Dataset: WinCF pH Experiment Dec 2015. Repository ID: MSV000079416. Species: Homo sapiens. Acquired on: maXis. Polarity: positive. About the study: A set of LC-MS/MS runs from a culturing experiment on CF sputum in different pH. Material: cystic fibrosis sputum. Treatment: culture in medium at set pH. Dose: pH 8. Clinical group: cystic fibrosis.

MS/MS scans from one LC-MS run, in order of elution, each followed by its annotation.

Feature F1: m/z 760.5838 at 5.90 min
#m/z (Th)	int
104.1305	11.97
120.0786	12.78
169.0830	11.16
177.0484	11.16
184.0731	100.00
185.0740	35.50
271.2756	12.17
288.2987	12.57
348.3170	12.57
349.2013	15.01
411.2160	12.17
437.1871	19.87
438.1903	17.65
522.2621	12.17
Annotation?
phosphatidylcholine; PC 34:1; C42H82NO8P; [M+H]+.

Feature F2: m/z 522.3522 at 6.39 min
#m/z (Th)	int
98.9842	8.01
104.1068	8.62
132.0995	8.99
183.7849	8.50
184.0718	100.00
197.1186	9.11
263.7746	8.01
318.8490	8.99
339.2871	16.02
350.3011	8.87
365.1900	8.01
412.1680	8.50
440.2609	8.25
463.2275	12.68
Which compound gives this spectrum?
Fragments are those of a lysophosphatidylcholine. Mass fits LPC 18:1, C26H52NO7P, as [M+H]+. Double-bond position and branching are not determined.

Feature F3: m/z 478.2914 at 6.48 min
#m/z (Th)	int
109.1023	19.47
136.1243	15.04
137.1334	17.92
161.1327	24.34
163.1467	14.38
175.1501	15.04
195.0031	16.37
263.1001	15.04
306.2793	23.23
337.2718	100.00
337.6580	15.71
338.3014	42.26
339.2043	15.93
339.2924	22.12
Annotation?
LPE 18:2, C23H44NO7P, [M+H]+; lysophosphatidylethanolamine by its class-specific fragments. The chain is known only by its carbons and double bonds.
